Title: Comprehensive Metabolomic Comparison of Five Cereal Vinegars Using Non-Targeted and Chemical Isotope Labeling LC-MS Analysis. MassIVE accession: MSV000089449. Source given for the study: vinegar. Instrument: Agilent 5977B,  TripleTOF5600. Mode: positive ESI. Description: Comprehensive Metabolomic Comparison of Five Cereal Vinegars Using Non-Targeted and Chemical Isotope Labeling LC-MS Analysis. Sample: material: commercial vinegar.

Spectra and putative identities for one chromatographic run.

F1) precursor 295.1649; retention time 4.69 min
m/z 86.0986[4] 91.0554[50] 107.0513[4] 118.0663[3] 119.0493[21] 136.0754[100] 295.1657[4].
[M+H]+ of C15H22N2O4: H-Tyr-Leu-OH, CC(C)CC(NC(=O)C(N)Cc1ccc(O)cc1)C(=O)O, or an isomer much like it. Class: Carboxylic acids and derivatives. (p = 0.94).
Annotated peaks: 91.0554 = C7H7+; 119.0493 = C8H7O+ (loss of C7H16N2O3); 136.0754 = C8H10NO+ (loss of C7H13NO3); 295.1657 = C15H23N2O4+ precursor
Candidates for C15H22N2O4 [M+H]+, with the chance of each: 20% H-Tyr-Leu-OH, CC(C)CC(NC(=O)C(N)Cc1ccc(O)cc1)C(=O)O; 9% H-Tyr-Ile-OH, CCC(C)C(NC(=O)C(N)Cc1ccc(O)cc1)C(=O)O; 71% not listed

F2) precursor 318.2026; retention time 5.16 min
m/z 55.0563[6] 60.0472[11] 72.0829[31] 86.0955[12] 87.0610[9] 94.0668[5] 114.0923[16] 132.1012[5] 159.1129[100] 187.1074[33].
Likely formula C14H27N3O5 ([M+H]+, ion C14H28N3O5+). Class: Carboxylic acids and derivatives. (p = 0.98).
Annotated peaks: 86.0955 = C5H12N+; 114.0923 = C6H12NO+; 132.1012 = C6H14NO2+ (loss of C8H14N2O3); 159.1129 = C7H15N2O2+ (loss of C7H13NO3); 187.1074 = C8H15N2O3+ (loss of C6H13NO2)
Candidates for C14H27N3O5 [M+H]+, with the chance of each: 7% Ser-Val-Leu, CC(C)CC(NC(=O)C(NC(=O)C(N)CO)C(C)C)C(=O)O; 7% Ser-Val-Ile, CCC(C)C(NC(=O)C(NC(=O)C(N)CO)C(C)C)C(=O)O; 86% not listed

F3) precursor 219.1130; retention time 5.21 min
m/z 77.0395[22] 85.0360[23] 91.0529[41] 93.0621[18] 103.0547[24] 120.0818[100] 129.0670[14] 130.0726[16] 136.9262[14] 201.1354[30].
Likely formula C12H14N2O2 ([M+H]+, ion C12H15N2O2+). (p = 0.94).
Annotated peaks: 77.0395 = C6H5+ (loss of C6H10N2O2); 103.0547 = C8H7+ (loss of C4H8N2O2); 120.0818 = C8H10N+ (loss of C4H5NO2); 129.0670 = C5H9N2O2+ (loss of C7H6)

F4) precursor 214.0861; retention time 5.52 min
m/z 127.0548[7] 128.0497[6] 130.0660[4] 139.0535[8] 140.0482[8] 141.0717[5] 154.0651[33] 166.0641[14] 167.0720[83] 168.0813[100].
The ion is C13H12NO2+. (p = 1.00).
Annotated peaks: 127.0548 = C10H7+ (loss of C3H5NO2); 128.0497 = C9H6N+ (loss of C4H6O2); 130.0660 = C9H8N+ (loss of C4H4O2); 139.0535 = C11H7+ (loss of C2H5NO2); 154.0651 = C11H8N+ (loss of C2H4O2); 167.0720 = C12H9N+•; 168.0813 = C12H10N+ (loss of CH2O2)

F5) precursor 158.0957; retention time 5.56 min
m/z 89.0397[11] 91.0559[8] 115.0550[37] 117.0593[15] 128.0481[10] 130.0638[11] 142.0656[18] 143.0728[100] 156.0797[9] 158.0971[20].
The ion is C11H12N+. Possibly formed in the source. (p = 0.96).
Annotated peaks: 89.0397 = C7H5+ (loss of C4H7N); 115.0550 = C9H7+ (loss of C2H5N); 142.0656 = C10H8N+ (loss of CH4); 143.0728 = C10H9N+•; 158.0971 = C11H12N+ precursor

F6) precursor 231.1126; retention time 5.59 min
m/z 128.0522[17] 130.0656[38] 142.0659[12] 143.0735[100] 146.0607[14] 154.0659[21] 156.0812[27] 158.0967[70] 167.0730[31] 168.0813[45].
Neutral formula C13H14N2O2 ([M+H]+); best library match Tetrahydroharman-3-carboxylic acid, SMILES c1cccc2[nH]c3c(c12)CC(C(=O)O)NC3C.
Annotated peaks: 130.0656 = C9H8N+ indolylmethyl (quinolinium); 142.0659 = C10H8N+ (loss of C3H7NO2); 143.0735 = C10H9N+•; 146.0607 = C9H8NO+ (loss of C4H7NO); 154.0659 = C11H8N+ (loss of C2H7NO2); 156.0812 = C11H10N+ (loss of C2H5NO2); 158.0967 = C11H12N+ (loss of C2H3NO2); 167.0730 = C12H9N+•; 168.0813 = C12H10N+ (loss of CH5NO2)

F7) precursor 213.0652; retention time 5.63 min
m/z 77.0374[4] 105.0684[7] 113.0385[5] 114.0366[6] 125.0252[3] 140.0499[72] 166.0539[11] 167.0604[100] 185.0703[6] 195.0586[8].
Likely formula C12H8N2O2 ([M+H]+, ion C12H9N2O2+). (p = 0.99).
Annotated peaks: 113.0385 = C9H5+ (loss of C3H4N2O2); 140.0499 = C10H6N+ (loss of C2H3NO2); 166.0539 = C11H6N2+•; 167.0604 = C11H7N2+ (loss of CH2O2); 185.0703 = C11H9N2O+ (loss of CO)
Candidates for C12H8N2O2 [M+H]+, with the chance of each: 6% 1H-pyrrolo[3,2-h]quinoline-2-carboxylic acid, O=C(O)c1cc2ccc3cccnc3c2[nH]1; 6% 9H-pyrido[3,4-b]indole-3-carboxylic acid, O=C(O)c1cc2c(cn1)[nH]c1ccccc12; 88% not listed

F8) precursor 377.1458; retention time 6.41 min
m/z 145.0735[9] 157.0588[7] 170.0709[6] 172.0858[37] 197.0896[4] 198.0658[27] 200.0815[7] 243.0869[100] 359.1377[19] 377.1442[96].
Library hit: Riboflavin; C17H20N4O6; [M+H]+; Cc1cc2nc3c(=O)[nH]c(=O)nc-3n(CC(O)C(O)C(O)CO)c2cc1C. Class: Organoheterocyclic compounds / Pteridines and derivatives.
Annotated peaks: 198.0658 = C11H8N3O+ (loss of C6H13NO5); 200.0815 = C11H10N3O+ (loss of C6H11NO5); 359.1377 = C17H19N4O5+ (loss of H2O); 377.1442 = C17H21N4O6+ precursor

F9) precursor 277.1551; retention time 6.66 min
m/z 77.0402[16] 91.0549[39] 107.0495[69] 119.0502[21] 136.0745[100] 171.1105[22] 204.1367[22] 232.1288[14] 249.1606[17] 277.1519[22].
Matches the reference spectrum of Cyclo(Tyr-Leu). Formula C15H20N2O3, ion [M+H]+, structure CC(C)CC1NC(=O)C(Cc2ccc(O)cc2)NC1=O. Regioisomers cannot be ruled out by MS2. Compound class: Carboxylic acids and derivatives.
Annotated peaks: 91.0549 = C7H7+ (loss of C8H14N2O3); 107.0495 = C7H7O+ (loss of C8H14N2O2); 119.0502 = C8H7O+ (loss of C7H14N2O2); 249.1606 = C14H21N2O2+ (loss of CO); 277.1519 = C15H21N2O3+ precursor

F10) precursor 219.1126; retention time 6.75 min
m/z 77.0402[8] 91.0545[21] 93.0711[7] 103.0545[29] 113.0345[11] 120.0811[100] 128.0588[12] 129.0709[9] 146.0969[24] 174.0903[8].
Likely formula C12H14N2O2 ([M+H]+, ion C12H15N2O2+). Class: Carboxylic acids and derivatives. (p = 0.96).
Annotated peaks: 91.0545 = C7H7+ (loss of C5H8N2O2); 93.0711 = C7H9+ (loss of C5H6N2O2); 103.0545 = C8H7+ (loss of C4H8N2O2); 113.0345 = C4H5N2O2+ (loss of C8H10); 120.0811 = C8H10N+ (loss of C4H5NO2); 129.0709 = C10H9+ (loss of C2H6N2O2); 146.0969 = C10H12N+ (loss of C2H3NO2)
Candidates for C12H14N2O2 [M+H]+, with the chance of each: 42% Cyclo(L-Phe-Ala), CC1NC(=O)C(Cc2ccccc2)NC1=O; 58% not listed

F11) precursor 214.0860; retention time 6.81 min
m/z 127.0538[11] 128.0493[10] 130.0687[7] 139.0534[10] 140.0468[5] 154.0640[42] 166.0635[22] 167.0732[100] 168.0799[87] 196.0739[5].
Likely formula C13H11NO2 ([M+H]+, ion C13H12NO2+). (p = 0.90).
Annotated peaks: 127.0538 = C10H7+ (loss of C3H5NO2); 128.0493 = C9H6N+ (loss of C4H6O2); 139.0534 = C11H7+ (loss of C2H5NO2); 167.0732 = C12H9N+•; 168.0799 = C12H10N+ (loss of CH2O2)

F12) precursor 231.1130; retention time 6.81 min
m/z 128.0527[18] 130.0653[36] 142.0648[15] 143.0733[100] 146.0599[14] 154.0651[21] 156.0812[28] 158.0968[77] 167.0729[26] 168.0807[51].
[M+H]+ of Tetrahydroharman-3-carboxylic acid (C13H14N2O2); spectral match. CC1NC(C(=O)O)Cc2c1[nH]c1ccccc21. Belongs to Alkaloids and derivatives > Harmala alkaloids.
Annotated peaks: 130.0653 = C9H8N+ indolylmethyl (quinolinium); 142.0648 = C10H8N+ (loss of C3H7NO2); 143.0733 = C10H9N+•; 146.0599 = C9H8NO+ (loss of C4H7NO); 154.0651 = C11H8N+ (loss of C2H7NO2); 156.0812 = C11H10N+ (loss of C2H5NO2); 158.0968 = C11H12N+ (loss of C2H3NO2); 167.0729 = C12H9N+•; 168.0807 = C12H10N+ (loss of CH5NO2)

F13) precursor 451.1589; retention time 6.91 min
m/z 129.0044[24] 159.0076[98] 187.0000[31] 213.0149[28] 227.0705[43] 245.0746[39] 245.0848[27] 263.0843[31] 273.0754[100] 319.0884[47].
Unassigned.

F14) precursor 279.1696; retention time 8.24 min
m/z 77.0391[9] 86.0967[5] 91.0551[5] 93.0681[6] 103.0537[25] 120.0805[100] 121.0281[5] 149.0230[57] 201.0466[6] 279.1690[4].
Likely formula C15H22N2O3 ([M+H]+, ion C15H23N2O3+). Class: Carboxylic acids and derivatives. (p = 0.99).
Annotated peaks: 77.0391 = C6H5+; 86.0967 = C5H12N+ (loss of C10H11NO3); 91.0551 = C7H7+ (loss of C8H16N2O3); 103.0537 = C8H7+ (loss of C7H16N2O3); 120.0805 = C8H10N+ (loss of C7H13NO3); 121.0281 = C7H5O2+ (loss of C8H18N2O); 149.0230 = C8H5O3+ (loss of C7H18N2); 279.1690 = C15H23N2O3+ precursor
Candidates for C15H22N2O3 [M+H]+, with the chance of each: 5% H-Leu-Phe-OH, CC(C)CC(N)C(=O)NC(Cc1ccccc1)C(=O)O; 5% H-Phe-Leu-OH, CC(C)CC(NC(=O)C(N)Cc1ccccc1)C(=O)O; 90% not listed

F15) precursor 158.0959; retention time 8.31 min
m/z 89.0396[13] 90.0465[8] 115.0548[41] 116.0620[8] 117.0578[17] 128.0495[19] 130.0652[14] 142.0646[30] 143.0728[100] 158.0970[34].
The ion is C11H12N+. (p = 1.00).
Annotated peaks: 89.0396 = C7H5+ (loss of C4H7N); 115.0548 = C9H7+ (loss of C2H5N); 117.0578 = C8H7N+•; 128.0495 = C9H6N+ (loss of C2H6); 130.0652 = C9H8N+ (loss of C2H4); 142.0646 = C10H8N+ (loss of CH4); 143.0728 = C10H9N+•; 158.0970 = C11H12N+ precursor

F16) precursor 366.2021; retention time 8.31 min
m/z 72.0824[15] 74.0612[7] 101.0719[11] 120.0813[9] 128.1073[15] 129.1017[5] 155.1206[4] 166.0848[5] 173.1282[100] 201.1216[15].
The ion is C18H28N3O5+. Class: Polypeptides. (p = 1.00).
Annotated peaks: 74.0612 = C3H8NO+; 101.0719 = C4H9N2O+; 120.0813 = C8H10N+; 128.1073 = C7H14NO+; 129.1017 = C6H13N2O+; 173.1282 = C8H17N2O2+ (loss of C10H11NO3)

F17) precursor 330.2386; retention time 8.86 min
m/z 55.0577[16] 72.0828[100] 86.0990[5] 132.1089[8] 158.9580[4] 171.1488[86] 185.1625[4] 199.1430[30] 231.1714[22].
No confident match or formula.

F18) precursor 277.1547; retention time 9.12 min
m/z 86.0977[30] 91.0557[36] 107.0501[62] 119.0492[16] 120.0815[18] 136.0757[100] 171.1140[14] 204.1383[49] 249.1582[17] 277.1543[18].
[M+H]+ of C15H20N2O3. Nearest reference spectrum Cyclo(Tyr-Leu), CC(C)CC1NC(=O)C(Cc2ccc(O)cc2)NC1=O; the fit is partial, so an isomer is as likely.
Annotated peaks: 86.0977 = C5H12N+ (loss of C10H9NO3); 107.0501 = C7H7O+ (loss of C8H14N2O2); 119.0492 = C8H7O+ (loss of C7H14N2O2); 136.0757 = C8H10NO+ (loss of C7H11NO2); 171.1140 = C8H15N2O2+ (loss of C7H6O); 204.1383 = C13H18NO+ (loss of C2H3NO2); 277.1543 = C15H21N2O3+ precursor

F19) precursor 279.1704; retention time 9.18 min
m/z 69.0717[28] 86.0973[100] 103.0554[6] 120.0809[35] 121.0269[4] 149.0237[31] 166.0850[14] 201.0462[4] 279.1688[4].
Likely formula C15H22N2O3 ([M+H]+, ion C15H23N2O3+). Class: Carboxylic acids and derivatives. (p = 0.98).
Annotated peaks: 86.0973 = C5H12N+ (loss of C10H11NO3); 103.0554 = C8H7+ (loss of C7H16N2O3); 120.0809 = C8H10N+ (loss of C7H13NO3); 149.0237 = C8H5O3+ (loss of C7H18N2); 279.1688 = C15H23N2O3+ precursor
Candidates for C15H22N2O3 [M+H]+, with the chance of each: 17% H-Ile-Phe, CCC(C)C(N)C(=O)NC(Cc1ccccc1)C(=O)O; 6% H-Leu-Phe-OH, CC(C)CC(N)C(=O)NC(Cc1ccccc1)C(=O)O; 77% not listed

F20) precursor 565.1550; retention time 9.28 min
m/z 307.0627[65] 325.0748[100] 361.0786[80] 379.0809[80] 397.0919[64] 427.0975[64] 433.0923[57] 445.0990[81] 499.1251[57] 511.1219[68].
[M+H]+ of C26H28O14: Isoschaftoside, O=c1cc(-c2ccc(O)cc2)oc2c(C3OC(CO)C(O)C(O)C3O)c(O)c(C3OCC(O)C(O)C3O)c(O)c12, or an isomer much like it. (p = 0.94).
Annotated peaks: 307.0627 = C18H11O5+; 325.0748 = C11H17O11+; 361.0786 = C14H17O11+; 397.0919 = C21H17O8+ (loss of C5H12O6); 433.0923 = C24H17O8+ (loss of C2H12O6); 445.0990 = C18H21O13+ (loss of C8H8O); 499.1251 = C25H23O11+ (loss of CH6O3); 511.1219 = C26H23O11+ (loss of 3 H2O)
Candidates for C26H28O14 [M+H]+, with the chance of each: 30% Schaftoside, O=c1cc(-c2ccc(O)cc2)oc2c(C3OCC(O)C(O)C3O)c(O)c(C3OC(CO)C(O)C(O)C3O)c(O)c12; 30% Isoschaftoside, O=c1cc(-c2ccc(O)cc2)oc2c(C3OC(CO)C(O)C(O)C3O)c(O)c(C3OCC(O)C(O)C3O)c(O)c12; 5% Apigenin 6-C-glucoside 8-C-arabinoside, O=c1cc(-c2ccc(O)cc2)oc2c(C3OC(CO)C(O)C3O)c(O)c(C3OC(CO)C(O)C(O)C3O)c(O)c12; 3% O=c1c(C2OCC(O)C(O)C2O)c(-c2ccc(O)cc2)oc2cc(O)c(C3OC(CO)C(O)C(O)C3O)c(O)c12; 32% not listed

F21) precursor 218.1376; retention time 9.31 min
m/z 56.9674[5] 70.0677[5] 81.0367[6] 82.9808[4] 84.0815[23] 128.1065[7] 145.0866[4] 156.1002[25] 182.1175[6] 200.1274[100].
The ion is C10H20NO4+. (p = 1.00).
Annotated peaks: 84.0815 = C5H10N+ (loss of C5H10O4); 128.1065 = C7H14NO+ (loss of C3H6O3); 182.1175 = C10H16NO2+ (loss of 2 H2O); 200.1274 = C10H18NO3+ (loss of H2O)

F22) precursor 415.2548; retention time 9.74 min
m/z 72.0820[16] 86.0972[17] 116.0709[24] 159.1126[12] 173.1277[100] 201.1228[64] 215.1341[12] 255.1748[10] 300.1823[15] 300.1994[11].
Likely formula C19H34N4O6 ([M+H]+, ion C19H35N4O6+). (p = 0.99).
Annotated peaks: 72.0820 = C4H10N+; 86.0972 = C5H12N+; 116.0709 = C5H10NO2+; 159.1126 = C7H15N2O2+; 173.1277 = C8H17N2O2+; 201.1228 = C9H17N2O3+; 300.1823 = C15H26NO5+ (loss of C4H9N3O)

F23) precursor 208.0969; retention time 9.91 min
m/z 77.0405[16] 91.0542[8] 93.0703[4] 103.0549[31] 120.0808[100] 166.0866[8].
Level 2: N-acetylphenylalanine | C11H13NO3 | [M+H]+ | CC(O)=NC(Cc1ccccc1)C(=O)O.
Annotated peaks: 91.0542 = C7H7+ benzyl/tropylium; 93.0703 = C7H9+ (*Cc1ccccc1); 103.0549 = C8H7+ (loss of C3H7NO3); 120.0808 = C8H10N+ phenylalanine immonium; 166.0866 = C9H12NO2+ (loss of C2H2O)

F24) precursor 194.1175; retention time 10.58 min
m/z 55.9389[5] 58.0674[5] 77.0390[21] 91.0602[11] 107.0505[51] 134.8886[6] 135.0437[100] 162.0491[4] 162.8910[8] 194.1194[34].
The ion is C11H16NO2+. (p = 1.00).
Annotated peaks: 77.0390 = C6H5+ (loss of C5H11NO2); 107.0505 = C7H7O+ (loss of C4H9NO); 135.0437 = C8H7O2+ (loss of C3H9N); 194.1194 = C11H16NO2+ precursor

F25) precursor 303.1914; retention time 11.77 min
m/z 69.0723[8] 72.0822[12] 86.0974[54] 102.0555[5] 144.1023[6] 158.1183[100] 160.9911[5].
Likely formula C14H26N2O5 ([M+H]+, ion C14H27N2O5+). (p = 0.95).
Annotated peaks: 86.0974 = C5H12N+; 102.0555 = C4H8NO2+; 144.1023 = C7H14NO2+ (loss of C7H13NO3); 158.1183 = C8H16NO2+ (loss of C6H11NO3)

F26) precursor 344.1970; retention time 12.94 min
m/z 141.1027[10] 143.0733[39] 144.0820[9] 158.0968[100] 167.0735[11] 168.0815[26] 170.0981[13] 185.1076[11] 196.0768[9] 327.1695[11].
Likely formula C19H25N3O3 ([M+H]+, ion C19H26N3O3+). (p = 0.99).
Annotated peaks: 141.1027 = C7H13N2O+; 143.0733 = C10H9N+•; 144.0820 = C10H10N+; 158.0968 = C11H12N+ (loss of C8H14N2O3); 167.0735 = C12H9N+•; 168.0815 = C12H10N+ (loss of C7H16N2O3); 185.1076 = C12H13N2+ (loss of C7H13NO3); 196.0768 = C13H10NO+ (loss of C6H16N2O2); 327.1695 = C19H23N2O3+ (loss of NH3)
Candidates for C19H25N3O3 [M+H]+, with the chance of each: 8% CC(C)CC(NC(=O)C1Cc2c([nH]c3ccccc23)C(C)N1)C(=O)O (in silico); 5% CCC(C)C(NC(=O)C1Cc2c([nH]c3ccccc23)C(C)N1)C(=O)O (in silico); 87% not listed

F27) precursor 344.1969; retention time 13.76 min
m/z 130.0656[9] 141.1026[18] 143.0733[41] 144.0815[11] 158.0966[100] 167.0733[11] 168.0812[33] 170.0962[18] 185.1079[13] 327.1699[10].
Likely formula C19H25N3O3 ([M+H]+, ion C19H26N3O3+). (p = 1.00).
Annotated peaks: 130.0656 = C9H8N+; 141.1026 = C7H13N2O+; 143.0733 = C10H9N+•; 144.0815 = C10H10N+; 158.0966 = C11H12N+ (loss of C8H14N2O3); 167.0733 = C12H9N+•; 168.0812 = C12H10N+ (loss of C7H16N2O3); 170.0962 = C12H12N+ (loss of C7H14N2O3); 185.1079 = C12H13N2+ (loss of C7H13NO3); 327.1699 = C19H23N2O3+ (loss of NH3)
Candidates for C19H25N3O3 [M+H]+, with the chance of each: 8% CC(C)CC(NC(=O)C1Cc2c([nH]c3ccccc23)C(C)N1)C(=O)O (in silico); 5% CCC(C)C(NC(=O)C1Cc2c([nH]c3ccccc23)C(C)N1)C(=O)O (in silico); 87% not listed

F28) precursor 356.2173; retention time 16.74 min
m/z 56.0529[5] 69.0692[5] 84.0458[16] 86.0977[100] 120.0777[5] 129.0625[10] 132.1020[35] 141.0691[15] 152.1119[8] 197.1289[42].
The ion is C17H30N3O5+. (p = 1.00).
Annotated peaks: 69.0692 = C5H9+; 86.0977 = C5H12N+; 120.0777 = C3H10N3O2+; 132.1020 = C6H14NO2+; 141.0691 = C11H9+; 197.1289 = C10H17N2O2+ (loss of C7H13NO3)

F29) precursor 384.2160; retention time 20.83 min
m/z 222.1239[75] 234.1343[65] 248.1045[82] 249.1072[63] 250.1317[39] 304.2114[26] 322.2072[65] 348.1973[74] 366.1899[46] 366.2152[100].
No confident match or formula.

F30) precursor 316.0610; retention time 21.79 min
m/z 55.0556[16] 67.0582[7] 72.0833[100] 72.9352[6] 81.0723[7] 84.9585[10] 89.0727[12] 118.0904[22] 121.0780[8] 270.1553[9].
Unknown.

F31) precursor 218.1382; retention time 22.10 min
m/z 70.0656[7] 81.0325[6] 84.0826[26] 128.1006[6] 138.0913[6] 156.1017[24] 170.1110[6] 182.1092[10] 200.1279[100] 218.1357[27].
The ion is C10H20NO4+. (p = 1.00).
Annotated peaks: 70.0656 = C4H8N+ (loss of C6H12O4); 81.0325 = C5H5O+ (loss of C5H15NO3); 138.0913 = C8H12NO+ (loss of C2H8O3); 156.1017 = C8H14NO2+ (loss of C2H6O2); 200.1279 = C10H18NO3+ (loss of H2O)

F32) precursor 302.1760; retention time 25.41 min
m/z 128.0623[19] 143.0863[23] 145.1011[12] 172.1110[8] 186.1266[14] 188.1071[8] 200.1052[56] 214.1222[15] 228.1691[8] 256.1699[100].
Likely formula C18H23NO3 ([M+H]+, ion C18H24NO3+). Class: Carboxylic acids and derivatives. (p = 0.94).
Annotated peaks: 128.0623 = C10H8+•; 143.0863 = C11H11+ (loss of C7H13NO3); 145.1011 = C11H13+ (loss of C7H11NO3); 188.1071 = C12H14NO+ (loss of C6H10O2); 214.1222 = C14H16NO+ (loss of C4H8O2); 256.1699 = C17H22NO+ (loss of CH2O2)

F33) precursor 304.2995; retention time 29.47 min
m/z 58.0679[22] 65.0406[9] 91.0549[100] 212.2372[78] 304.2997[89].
[M]+ of C21H38N: Benzododecinium, CCCCCCCCCCCC[N+](C)(C)Cc1ccccc1, or an isomer much like it. Class: Benzene and substituted derivatives. (p = 0.95).
Annotated peaks: 91.0549 = C7H7+; 212.2372 = C14H30N+ (loss of C7H8); 304.2997 = C21H38N+ precursor
Candidates for C21H38N [M]+, with the chance of each: 48% Benzododecinium, CCCCCCCCCCCC[N+](C)(C)Cc1ccccc1; 52% not listed

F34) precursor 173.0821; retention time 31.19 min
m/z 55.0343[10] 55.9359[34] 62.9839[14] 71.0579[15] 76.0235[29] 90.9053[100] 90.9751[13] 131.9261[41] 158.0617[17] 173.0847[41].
No annotation.

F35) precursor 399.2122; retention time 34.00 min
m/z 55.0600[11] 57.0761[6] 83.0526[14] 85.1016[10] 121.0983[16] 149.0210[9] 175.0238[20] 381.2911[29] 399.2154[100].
Unassigned.

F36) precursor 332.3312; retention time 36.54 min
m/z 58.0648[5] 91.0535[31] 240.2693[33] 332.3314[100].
[M]+ of C23H42N: Benzyl-dimethyl-tetradecylammonium, CCCCCCCCCCCCCC[N+](C)(C)Cc1ccccc1, or an isomer much like it. Class: Benzene and substituted derivatives. (p = 0.96).
Annotated peaks: 58.0648 = C3H8N+; 91.0535 = C7H7+; 240.2693 = C16H34N+ (loss of C7H8); 332.3314 = C23H42N+ precursor
Candidates for C23H42N [M]+, with the chance of each: 48% Benzyl-dimethyl-tetradecylammonium, CCCCCCCCCCCCCC[N+](C)(C)Cc1ccccc1; 52% not listed

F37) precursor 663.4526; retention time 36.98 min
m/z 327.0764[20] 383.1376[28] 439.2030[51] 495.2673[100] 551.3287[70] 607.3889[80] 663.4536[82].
C42H63O4P, seen as [M+H]+. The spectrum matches Tris(2,4-di-tert-butylphenyl)phosphate, CC(C)(C)c1ccc(OP(=O)(Oc2ccc(C(C)(C)C)cc2C(C)(C)C)Oc2ccc(C(C)(C)C)cc2C(C)(C)C)c(C(C)(C)C)c1 (MSI level 2). (Organic acids and derivatives > Organic phosphoric acids and derivatives).
Annotated peaks: 439.2030 = C26H32O4P+; 495.2673 = C30H40O4P+ (loss of C12H24); 551.3287 = C34H48O4P+ (loss of C8H16); 607.3889 = C38H56O4P+ (loss of C4H8); 663.4536 = C42H64O4P+ precursor
